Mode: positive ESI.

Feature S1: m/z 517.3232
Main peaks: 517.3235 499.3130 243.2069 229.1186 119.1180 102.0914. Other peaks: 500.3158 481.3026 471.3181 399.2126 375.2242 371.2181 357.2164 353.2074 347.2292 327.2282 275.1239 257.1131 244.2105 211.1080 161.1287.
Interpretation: Likely formula C24H44N4O8 ([M+H]+, ion C24H45N4O8+). Likely class: Fatty Acyls. Estimated probability 1.00. Eluted at 235 s.
Fragment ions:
102.0914 = C5H12NO+
119.1180 = C5H15N2O+
211.1080 = C10H15N2O3+
229.1186 = C10H17N2O4+
243.2069 = C13H27N2O2+
257.1131 = C11H17N2O5+
275.1239 = C11H19N2O6+
327.2282 = C17H31N2O4+
347.2292 = C15H31N4O5+
353.2074 = C18H29N2O5+
375.2242 = C16H31N4O6+
399.2126 = C19H31N2O7+
471.3181 = C23H43N4O6+ loss of CH2O2
499.3130 = C24H43N4O7+ loss of H2O
517.3235 = precursor

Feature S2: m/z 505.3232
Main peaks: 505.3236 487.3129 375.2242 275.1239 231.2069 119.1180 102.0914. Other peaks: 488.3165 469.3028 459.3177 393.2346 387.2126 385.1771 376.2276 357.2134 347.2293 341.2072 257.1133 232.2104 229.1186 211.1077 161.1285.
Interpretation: Likely formula C23H44N4O8 ([M+H]+, ion C23H45N4O8+). Likely class: Fatty Acyls. Estimated probability 1.00. Eluted at 242 s.
Fragment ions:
102.0914 = C5H12NO+
119.1180 = C5H15N2O+
211.1077 = C10H15N2O3+
229.1186 = C10H17N2O4+
231.2069 = C12H27N2O2+
275.1239 = C11H19N2O6+
341.2072 = C17H29N2O5+
347.2293 = C15H31N4O5+
375.2242 = C16H31N4O6+
387.2126 = C18H31N2O7+
393.2346 = C16H33N4O7+
459.3177 = C22H43N4O6+ loss of CH2O2
487.3129 = C23H43N4O7+ loss of H2O
505.3236 = precursor

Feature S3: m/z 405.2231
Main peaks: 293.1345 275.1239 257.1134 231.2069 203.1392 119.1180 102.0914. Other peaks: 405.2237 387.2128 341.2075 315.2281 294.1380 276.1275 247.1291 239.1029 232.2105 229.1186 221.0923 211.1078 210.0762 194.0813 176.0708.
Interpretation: Likely formula C18H32N2O8 ([M+H]+, ion C18H33N2O8+). Likely class: Fatty Acyls. Estimated probability 1.00. Eluted at 242 s.
Fragment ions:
102.0914 = C5H12NO+
119.1180 = C5H15N2O+
176.0708 = C10H10NO2+
194.0813 = C10H12NO3+
203.1392 = C9H19N2O3+
211.1078 = C10H15N2O3+
229.1186 = C10H17N2O4+
231.2069 = C12H27N2O2+
247.1291 = C10H19N2O5+
257.1134 = C11H17N2O5+
275.1239 = C11H19N2O6+
293.1345 = C11H21N2O7+
315.2281 = C16H31N2O4+ loss of C2H2O4
341.2075 = C17H29N2O5+ loss of CH2O2 + H2O
387.2128 = C18H31N2O7+ loss of H2O
405.2237 = precursor

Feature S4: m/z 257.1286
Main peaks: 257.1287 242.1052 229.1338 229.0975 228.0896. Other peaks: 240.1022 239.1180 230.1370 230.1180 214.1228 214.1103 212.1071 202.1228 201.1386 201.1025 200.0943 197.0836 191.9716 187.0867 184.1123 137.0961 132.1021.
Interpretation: Composition C15H17N2O2+; not identified further. Estimated probability 1.00. Eluted at 246 s.
Fragment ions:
137.0961 = C9H13O+
184.1123 = C13H14N+ loss of C2H3NO2
187.0867 = C11H11N2O+ loss of C4H6O
201.1386 = C13H17N2+ loss of C2O2
212.1071 = C14H14NO+ loss of CH3NO
214.1228 = C14H16NO+ loss of HNCO
228.0896 = C13H12N2O2+•
229.0975 = C13H13N2O2+ loss of C2H4
229.1338 = C14H17N2O+ loss of CO
230.1180 = C14H16NO2+ loss of HCN
239.1180 = C15H15N2O+ loss of H2O
240.1022 = C15H14NO2+ loss of NH3
242.1052 = C14H14N2O2+•
257.1287 = precursor

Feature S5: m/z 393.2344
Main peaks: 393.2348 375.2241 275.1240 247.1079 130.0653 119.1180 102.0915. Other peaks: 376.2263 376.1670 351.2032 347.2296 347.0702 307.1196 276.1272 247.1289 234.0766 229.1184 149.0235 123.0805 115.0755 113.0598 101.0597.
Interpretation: Best formula C16H32N4O7 as [M+H]+; not identified further. Eluted at 246 s.
Fragment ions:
101.0597 = C5H9O2+
102.0915 = C5H12NO+
113.0598 = C6H9O2+
119.1180 = C5H15N2O+
123.0805 = C8H11O+
130.0653 = C9H8N+
149.0235 = C8H5O3+
229.1184 = C10H17N2O4+
247.1079 = C13H15N2O3+
247.1289 = C10H19N2O5+
275.1240 = C11H19N2O6+
347.2296 = C15H31N4O5+ loss of CH2O2
375.2241 = C16H31N4O6+ loss of H2O
393.2348 = precursor

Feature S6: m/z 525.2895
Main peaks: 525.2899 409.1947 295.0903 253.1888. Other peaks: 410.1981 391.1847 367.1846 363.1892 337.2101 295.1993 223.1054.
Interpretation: Likely formula C23H42N4O8 ([M+Na]+, ion C23H42N4NaO8+). Likely class: Fatty Acyls. Another ion of the same compound would help confirm this. Estimated probability 0.92. Eluted at 253 s.
Fragment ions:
253.1888 = C12H26N2NaO2+
295.0903 = C11H16N2NaO6+
295.1993 = C14H28N2NaO3+
337.2101 = C16H30N2NaO4+
367.1846 = C16H28N2NaO6+
391.1847 = C18H28N2NaO6+
409.1947 = C18H30N2NaO7+
525.2899 = precursor

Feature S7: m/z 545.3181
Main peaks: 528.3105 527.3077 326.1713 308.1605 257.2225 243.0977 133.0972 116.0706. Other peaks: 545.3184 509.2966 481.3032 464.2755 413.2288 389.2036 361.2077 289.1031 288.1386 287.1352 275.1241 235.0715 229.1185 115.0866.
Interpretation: Likely formula C25H44N4O9 ([M+H]+, ion C25H45N4O9+). Estimated probability 0.99. Eluted at 260 s.
Fragment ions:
115.0866 = C5H11N2O+
116.0706 = C5H10NO2+
133.0972 = C5H13N2O2+
229.1185 = C10H17N2O4+
235.0715 = C11H11N2O4+
243.0977 = C10H15N2O5+
257.2225 = C14H29N2O2+
275.1241 = C11H19N2O6+
287.1352 = C11H19N4O5+
288.1386 = C20H18NO+
289.1031 = C11H17N2O7+
308.1605 = C15H22N3O4+
326.1713 = C15H24N3O5+
361.2077 = C15H29N4O6+
389.2036 = C16H29N4O7+
413.2288 = C20H33N2O7+
464.2755 = C24H38N3O6+ loss of CH7NO3
481.3032 = C24H41N4O6+ loss of CH2O2 + H2O
509.2966 = C25H41N4O7+ loss of 2 H2O
527.3077 = C25H43N4O8+ loss of H2O
545.3184 = precursor

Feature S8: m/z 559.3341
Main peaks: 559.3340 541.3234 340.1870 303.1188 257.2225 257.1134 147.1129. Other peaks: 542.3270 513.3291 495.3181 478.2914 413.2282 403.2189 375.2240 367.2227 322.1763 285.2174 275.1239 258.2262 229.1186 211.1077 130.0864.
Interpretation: Likely formula C26H46N4O9 ([M+H]+, ion C26H47N4O9+). Estimated probability 0.98. Eluted at 262 s.
Fragment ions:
130.0864 = C6H12NO2+
147.1129 = C6H15N2O2+
211.1077 = C10H15N2O3+
229.1186 = C10H17N2O4+
257.1134 = C11H17N2O5+
257.2225 = C14H29N2O2+
275.1239 = C11H19N2O6+
285.2174 = C15H29N2O3+
303.1188 = C12H19N2O7+
322.1763 = C16H24N3O4+
340.1870 = C16H26N3O5+
367.2227 = C19H31N2O5+
375.2240 = C16H31N4O6+
403.2189 = C17H31N4O7+
413.2282 = C20H33N2O7+
478.2914 = C25H40N3O6+ loss of CH7NO3
495.3181 = C25H43N4O6+ loss of CH2O2 + H2O
513.3291 = C25H45N4O7+ loss of CH2O2
541.3234 = C26H45N4O8+ loss of H2O
559.3340 = precursor

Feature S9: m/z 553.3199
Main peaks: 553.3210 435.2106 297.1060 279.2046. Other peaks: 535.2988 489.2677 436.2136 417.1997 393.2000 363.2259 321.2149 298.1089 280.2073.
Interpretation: Likely formula C25H46N4O8 ([M+Na]+, ion C25H46N4NaO8+). Likely class: Fatty Acyls. Another ion of the same compound would help confirm this. Estimated probability 0.92. Eluted at 264 s.
Fragment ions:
279.2046 = C14H28N2NaO2+
297.1060 = C11H18N2NaO6+
321.2149 = C16H30N2NaO3+
363.2259 = C18H32N2NaO4+
393.2000 = C18H30N2NaO6+
417.1997 = C17H29N4O8+
435.2106 = C20H32N2NaO7+
553.3210 = precursor

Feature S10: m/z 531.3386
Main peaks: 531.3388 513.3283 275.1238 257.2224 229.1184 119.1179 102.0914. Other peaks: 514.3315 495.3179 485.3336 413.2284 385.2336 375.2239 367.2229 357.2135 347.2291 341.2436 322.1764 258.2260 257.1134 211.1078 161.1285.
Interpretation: Likely formula C25H46N4O8 ([M+H]+, ion C25H47N4O8+). Likely class: Fatty Acyls. Estimated probability 0.99. Eluted at 265 s.
Fragment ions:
102.0914 = C5H12NO+
119.1179 = C5H15N2O+
211.1078 = C10H15N2O3+
229.1184 = C10H17N2O4+
257.1134 = C11H17N2O5+
257.2224 = C14H29N2O2+
275.1238 = C11H19N2O6+
341.2436 = C18H33N2O4+
347.2291 = C15H31N4O5+
367.2229 = C19H31N2O5+
375.2239 = C16H31N4O6+
413.2284 = C20H33N2O7+
485.3336 = C24H45N4O6+ loss of CH2O2
513.3283 = C25H45N4O7+ loss of H2O
531.3388 = precursor

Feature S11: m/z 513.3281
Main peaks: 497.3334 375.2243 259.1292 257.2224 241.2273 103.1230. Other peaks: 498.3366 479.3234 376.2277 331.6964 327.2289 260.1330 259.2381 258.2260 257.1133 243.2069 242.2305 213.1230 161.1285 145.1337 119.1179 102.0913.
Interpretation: Composition C25H45N4O7+; not identified further. Another ion of the same compound would help confirm this. Estimated probability 0.93. Eluted at 273 s.
Fragment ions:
102.0913 = C5H12NO+
103.1230 = C5H15N2+
119.1179 = C5H15N2O+
145.1337 = C7H17N2O+
161.1285 = C7H17N2O2+
213.1230 = C10H17N2O3+
241.2273 = C14H29N2O+
243.2069 = C13H27N2O2+
257.1133 = C11H17N2O5+
257.2224 = C14H29N2O2+
259.1292 = C11H19N2O5+
259.2381 = C14H31N2O2+
327.2289 = C17H31N2O4+
375.2243 = C16H31N4O6+

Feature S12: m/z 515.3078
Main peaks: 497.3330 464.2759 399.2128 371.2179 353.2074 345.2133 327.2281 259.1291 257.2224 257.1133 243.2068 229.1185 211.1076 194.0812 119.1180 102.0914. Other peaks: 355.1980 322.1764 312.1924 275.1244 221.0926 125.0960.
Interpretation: Likely formula C24H42N4O8 ([M+H]+, ion C24H43N4O8+). Likely class: Fatty Acyls. Estimated probability 0.95. Eluted at 277 s.
Fragment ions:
102.0914 = C5H12NO+
119.1180 = C5H15N2O+
125.0960 = C8H13O+
194.0812 = C10H12NO3+
211.1076 = C10H15N2O3+
221.0926 = C11H13N2O3+
229.1185 = C10H17N2O4+
243.2068 = C13H27N2O2+
257.1133 = C11H17N2O5+
257.2224 = C14H29N2O2+
259.1291 = C11H19N2O5+
275.1244 = C11H19N2O6+
312.1924 = C15H26N3O4+
322.1764 = C16H24N3O4+
327.2281 = C17H31N2O4+
345.2133 = C15H29N4O5+
353.2074 = C18H29N2O5+
355.1980 = C16H27N4O5+
371.2179 = C18H31N2O6+
399.2128 = C19H31N2O7+

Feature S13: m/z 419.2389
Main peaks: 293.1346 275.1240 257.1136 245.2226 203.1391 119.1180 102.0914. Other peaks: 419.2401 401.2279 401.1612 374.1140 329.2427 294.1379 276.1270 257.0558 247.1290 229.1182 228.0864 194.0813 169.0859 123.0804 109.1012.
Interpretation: Likely formula C19H34N2O8 ([M+H]+, ion C19H35N2O8+). Likely class: Fatty Acyls. Estimated probability 0.99. Eluted at 277 s.
Fragment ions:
102.0914 = C5H12NO+
109.1012 = C8H13+
119.1180 = C5H15N2O+
123.0804 = C8H11O+
169.0859 = C9H13O3+
194.0813 = C10H12NO3+
203.1391 = C9H19N2O3+
228.0864 = C10H14NO5+
229.1182 = C10H17N2O4+
245.2226 = C13H29N2O2+
247.1290 = C10H19N2O5+
257.1136 = C11H17N2O5+
275.1240 = C11H19N2O6+
293.1346 = C11H21N2O7+
329.2427 = C17H33N2O4+ loss of C2H2O4
401.2279 = C19H33N2O7+ loss of H2O
419.2401 = precursor
Candidates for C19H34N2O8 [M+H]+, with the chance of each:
CCCCCCCC(=O)N(O)CCCCCNC(=O)CC(O)(CC(=O)O)C(=O)O (in silico): 21%
CC(C)CCCCC(=O)N(O)CCCCCNC(=O)CC(O)(CC(=O)O)C(=O)O (in silico): 3%
other: 76%

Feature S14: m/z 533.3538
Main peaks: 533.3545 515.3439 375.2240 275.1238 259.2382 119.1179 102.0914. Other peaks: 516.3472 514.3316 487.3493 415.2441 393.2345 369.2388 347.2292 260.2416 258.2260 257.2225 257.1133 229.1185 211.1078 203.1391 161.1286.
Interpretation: Likely formula C25H48N4O8 ([M+H]+, ion C25H49N4O8+). Likely class: Fatty Acyls. Estimated probability 1.00. Eluted at 281 s.
Fragment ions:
102.0914 = C5H12NO+
119.1179 = C5H15N2O+
161.1286 = C7H17N2O2+
203.1391 = C9H19N2O3+
211.1078 = C10H15N2O3+
229.1185 = C10H17N2O4+
257.2225 = C14H29N2O2+
259.2382 = C14H31N2O2+
275.1238 = C11H19N2O6+
347.2292 = C15H31N4O5+
369.2388 = C19H33N2O5+
375.2240 = C16H31N4O6+
393.2345 = C16H33N4O7+
415.2441 = C20H35N2O7+
487.3493 = C24H47N4O6+ loss of CH2O2
515.3439 = C25H47N4O7+ loss of H2O
533.3545 = precursor

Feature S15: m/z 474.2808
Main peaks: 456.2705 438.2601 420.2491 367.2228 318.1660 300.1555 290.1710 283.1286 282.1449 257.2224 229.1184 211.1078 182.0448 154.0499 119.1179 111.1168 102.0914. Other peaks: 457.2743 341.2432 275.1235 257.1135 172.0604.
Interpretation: Likely formula C22H39N3O8 ([M+H]+, ion C22H40N3O8+). Estimated probability 0.95. Eluted at 283 s.
Fragment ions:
102.0914 = C5H12NO+
111.1168 = C8H15+
119.1179 = C5H15N2O+
154.0499 = C7H8NO3+
172.0604 = C7H10NO4+
182.0448 = C8H8NO4+
211.1078 = C10H15N2O3+
229.1184 = C10H17N2O4+
257.1135 = C11H17N2O5+
257.2224 = C14H29N2O2+
275.1235 = C11H19N2O6+
282.1449 = C13H20N3O4+
283.1286 = C13H19N2O5+
290.1710 = C12H24N3O5+
300.1555 = C13H22N3O5+
318.1660 = C13H24N3O6+
341.2432 = C18H33N2O4+
367.2228 = C19H31N2O5+
420.2491 = C22H34N3O5+ loss of 3 H2O
438.2601 = C22H36N3O6+ loss of 2 H2O
456.2705 = C22H38N3O7+ loss of H2O

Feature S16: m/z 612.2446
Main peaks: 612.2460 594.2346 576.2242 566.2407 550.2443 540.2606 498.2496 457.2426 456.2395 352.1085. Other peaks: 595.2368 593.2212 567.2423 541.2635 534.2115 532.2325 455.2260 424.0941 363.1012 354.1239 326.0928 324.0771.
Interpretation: Ion C31H36F2N5O4S+; neutral C31H35F2N5O4S, RDBE 16; structure open. Eluted at 285 s.
Fragment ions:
363.1012 = C23H17F2S+
550.2443 = C30H34F2N5OS+ loss of CH2O3
566.2407 = C30H34F2N5O2S+ loss of CH2O2
576.2242 = C31H32F2N5O2S+ loss of 2 H2O
594.2346 = C31H34F2N5O3S+ loss of H2O
612.2460 = precursor

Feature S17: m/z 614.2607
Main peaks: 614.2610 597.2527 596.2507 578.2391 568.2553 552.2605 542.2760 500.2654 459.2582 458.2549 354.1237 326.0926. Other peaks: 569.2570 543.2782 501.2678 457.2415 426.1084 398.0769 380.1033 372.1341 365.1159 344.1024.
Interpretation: Formula C34H36FN5O3S ([M+H]+), rings plus double bonds: 19. No structure assigned. Eluted at 288 s.
Fragment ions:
344.1024 = C20H14N3O3+
372.1341 = C22H18N3O3+
380.1033 = C23H14N3O3+
398.0769 = C23H13FN3OS+
500.2654 = C29H34N5O3+
542.2760 = C32H37FN5S+ loss of C2O3
552.2605 = C33H35FN5S+ loss of CH2O3
568.2553 = C33H35FN5OS+ loss of CH2O2
578.2391 = C34H33FN5OS+ loss of 2 H2O
596.2507 = C34H35FN5O2S+ loss of H2O
614.2610 = precursor

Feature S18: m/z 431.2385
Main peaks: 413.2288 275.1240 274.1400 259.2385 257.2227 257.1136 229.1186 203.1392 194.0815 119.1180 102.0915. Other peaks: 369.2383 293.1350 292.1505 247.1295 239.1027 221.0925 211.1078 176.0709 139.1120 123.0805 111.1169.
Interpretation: Likely formula C20H34N2O8 ([M+H]+, ion C20H35N2O8+). Estimated probability 0.96. Eluted at 293 s.
Fragment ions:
102.0915 = C5H12NO+
111.1169 = C8H15+
119.1180 = C5H15N2O+
123.0805 = C8H11O+
139.1120 = C9H15O+
176.0709 = C10H10NO2+
194.0815 = C10H12NO3+
203.1392 = C9H19N2O3+
211.1078 = C10H15N2O3+
221.0925 = C11H13N2O3+
229.1186 = C10H17N2O4+
239.1027 = C11H15N2O4+
247.1295 = C10H19N2O5+
257.1136 = C11H17N2O5+
257.2227 = C14H29N2O2+
259.2385 = C14H31N2O2+
275.1240 = C11H19N2O6+
293.1350 = C11H21N2O7+
369.2383 = C19H33N2O5+ loss of CH2O3
413.2288 = C20H33N2O7+ loss of H2O

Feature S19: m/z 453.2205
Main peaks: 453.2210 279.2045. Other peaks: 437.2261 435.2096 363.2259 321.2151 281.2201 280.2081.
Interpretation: Likely formula C20H34N2O8 ([M+Na]+, ion C20H34N2NaO8+). Estimated probability 0.96. Eluted at 297 s.
Fragment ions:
279.2045 = C14H28N2NaO2+
281.2201 = C14H30N2NaO2+
321.2151 = C16H30N2NaO3+
453.2210 = precursor

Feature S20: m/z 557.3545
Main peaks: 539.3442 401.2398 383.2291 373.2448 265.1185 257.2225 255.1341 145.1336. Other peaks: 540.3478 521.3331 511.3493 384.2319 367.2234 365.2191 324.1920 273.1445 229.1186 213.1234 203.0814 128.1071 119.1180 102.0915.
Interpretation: Likely formula C27H48N4O8 ([M+H]+, ion C27H49N4O8+). Likely class: Fatty Acyls. Estimated probability 0.98. Eluted at 300 s.
Fragment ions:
102.0915 = C5H12NO+
119.1180 = C5H15N2O+
128.1071 = C7H14NO+
145.1336 = C7H17N2O+
203.0814 = C11H11N2O2+
213.1234 = C10H17N2O3+
229.1186 = C10H17N2O4+
255.1341 = C12H19N2O4+
257.2225 = C14H29N2O2+
265.1185 = C13H17N2O4+
273.1445 = C12H21N2O5+
324.1920 = C16H26N3O4+
365.2191 = C18H29N4O4+
367.2234 = C19H31N2O5+
373.2448 = C17H33N4O5+
383.2291 = C18H31N4O5+
401.2398 = C18H33N4O6+
511.3493 = C26H47N4O6+ loss of CH2O2
521.3331 = C27H45N4O6+ loss of 2 H2O
539.3442 = C27H47N4O7+ loss of H2O

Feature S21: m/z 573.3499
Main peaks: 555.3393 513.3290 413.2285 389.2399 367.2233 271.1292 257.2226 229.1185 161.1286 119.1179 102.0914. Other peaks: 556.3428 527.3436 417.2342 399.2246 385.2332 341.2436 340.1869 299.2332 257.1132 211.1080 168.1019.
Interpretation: Likely formula C27H48N4O9 ([M+H]+, ion C27H49N4O9+). Likely class: Fatty Acyls. Estimated probability 0.99. Eluted at 304 s.
Fragment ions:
102.0914 = C5H12NO+
119.1179 = C5H15N2O+
161.1286 = C7H17N2O2+
168.1019 = C9H14NO2+
211.1080 = C10H15N2O3+
229.1185 = C10H17N2O4+
257.1132 = C11H17N2O5+
257.2226 = C14H29N2O2+
271.1292 = C12H19N2O5+
299.2332 = C16H31N2O3+
340.1869 = C16H26N3O5+
341.2436 = C18H33N2O4+
367.2233 = C19H31N2O5+
385.2332 = C19H33N2O6+
389.2399 = C17H33N4O6+
399.2246 = C18H31N4O6+
413.2285 = C20H33N2O7+
417.2342 = C18H33N4O7+
513.3290 = C25H45N4O7+ loss of C2H4O2
527.3436 = C26H47N4O7+ loss of CH2O2
555.3393 = C27H47N4O8+ loss of H2O

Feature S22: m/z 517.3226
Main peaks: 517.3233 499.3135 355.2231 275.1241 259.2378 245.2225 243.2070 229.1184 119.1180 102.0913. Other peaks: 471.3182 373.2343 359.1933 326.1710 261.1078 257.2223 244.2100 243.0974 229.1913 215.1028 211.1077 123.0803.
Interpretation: Likely formula C24H44N4O8 ([M+H]+, ion C24H45N4O8+). Likely class: Fatty Acyls. Estimated probability 0.94. Eluted at 304 s.
Fragment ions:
102.0913 = C5H12NO+
119.1180 = C5H15N2O+
123.0803 = C8H11O+
211.1077 = C10H15N2O3+
215.1028 = C9H15N2O4+
229.1184 = C10H17N2O4+
229.1913 = C12H25N2O2+
243.0974 = C10H15N2O5+
243.2070 = C13H27N2O2+
245.2225 = C13H29N2O2+
257.2223 = C14H29N2O2+
259.2378 = C14H31N2O2+
261.1078 = C10H17N2O6+
275.1241 = C11H19N2O6+
326.1710 = C15H24N3O5+
355.2231 = C18H31N2O5+
359.1933 = C15H27N4O6+
373.2343 = C18H33N2O6+
471.3182 = C23H43N4O6+ loss of CH2O2
499.3135 = C24H43N4O7+ loss of H2O
517.3233 = precursor

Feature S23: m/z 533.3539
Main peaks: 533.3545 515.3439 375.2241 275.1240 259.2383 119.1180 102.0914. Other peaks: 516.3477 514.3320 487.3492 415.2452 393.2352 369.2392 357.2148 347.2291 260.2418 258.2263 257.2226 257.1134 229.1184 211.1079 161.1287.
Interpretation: Likely formula C25H48N4O8 ([M+H]+, ion C25H49N4O8+). Likely class: Fatty Acyls. Estimated probability 1.00. Eluted at 306 s.
Fragment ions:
102.0914 = C5H12NO+
119.1180 = C5H15N2O+
161.1287 = C7H17N2O2+
211.1079 = C10H15N2O3+
229.1184 = C10H17N2O4+
257.2226 = C14H29N2O2+
259.2383 = C14H31N2O2+
275.1240 = C11H19N2O6+
347.2291 = C15H31N4O5+
369.2392 = C19H33N2O5+
375.2241 = C16H31N4O6+
393.2352 = C16H33N4O7+
415.2452 = C20H35N2O7+
487.3492 = C24H47N4O6+ loss of CH2O2
515.3439 = C25H47N4O7+ loss of H2O
533.3545 = precursor

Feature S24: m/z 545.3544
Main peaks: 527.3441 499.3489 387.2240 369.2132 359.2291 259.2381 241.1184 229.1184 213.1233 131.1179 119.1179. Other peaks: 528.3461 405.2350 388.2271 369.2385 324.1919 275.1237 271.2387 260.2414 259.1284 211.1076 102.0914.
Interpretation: Likely formula C26H48N4O8 ([M+H]+, ion C26H49N4O8+). Likely class: Fatty Acyls. Estimated probability 1.00. Eluted at 307 s.
Fragment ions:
102.0914 = C5H12NO+
119.1179 = C5H15N2O+
131.1179 = C6H15N2O+
211.1076 = C10H15N2O3+
213.1233 = C10H17N2O3+
229.1184 = C10H17N2O4+
241.1184 = C11H17N2O4+
259.1284 = C11H19N2O5+
259.2381 = C14H31N2O2+
271.2387 = C15H31N2O2+
275.1237 = C11H19N2O6+
324.1919 = C16H26N3O4+
359.2291 = C16H31N4O5+
369.2132 = C17H29N4O5+
369.2385 = C19H33N2O5+
387.2240 = C17H31N4O6+
405.2350 = C17H33N4O7+
499.3489 = C25H47N4O6+ loss of CH2O2
527.3441 = C26H47N4O7+ loss of H2O

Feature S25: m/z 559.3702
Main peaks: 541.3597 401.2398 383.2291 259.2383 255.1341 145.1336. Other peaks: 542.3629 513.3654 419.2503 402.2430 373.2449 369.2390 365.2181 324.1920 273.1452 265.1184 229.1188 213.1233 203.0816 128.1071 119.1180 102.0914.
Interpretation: Likely formula C27H50N4O8 ([M+H]+, ion C27H51N4O8+). Likely class: Fatty Acyls. Estimated probability 0.99. Eluted at 309 s.
Fragment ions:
102.0914 = C5H12NO+
119.1180 = C5H15N2O+
128.1071 = C7H14NO+
145.1336 = C7H17N2O+
203.0816 = C11H11N2O2+
213.1233 = C10H17N2O3+
229.1188 = C10H17N2O4+
255.1341 = C12H19N2O4+
259.2383 = C14H31N2O2+
265.1184 = C13H17N2O4+
273.1452 = C12H21N2O5+
324.1920 = C16H26N3O4+
365.2181 = C17H33O8+
369.2390 = C19H33N2O5+
373.2449 = C17H33N4O5+
383.2291 = C18H31N4O5+
401.2398 = C18H33N4O6+
419.2503 = C18H35N4O7+
513.3654 = C26H49N4O6+ loss of CH2O2
541.3597 = C27H49N4O7+ loss of H2O

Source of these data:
Source: Pedobacter sp. CF074
Acquired on: Q Exactive
Preparation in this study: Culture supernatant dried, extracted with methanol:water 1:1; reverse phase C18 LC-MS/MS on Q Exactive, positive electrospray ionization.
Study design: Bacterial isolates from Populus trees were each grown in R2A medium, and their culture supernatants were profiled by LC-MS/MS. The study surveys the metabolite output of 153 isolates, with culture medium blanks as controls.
This injection: strain: Pedobacter sp. CF074; method: C18 reverse phase, positive mode, Q Exactive; material: culture supernatant; extract: methanol-water (1:1); medium: R2A
Data set: Populus trees 153 microbial isolates
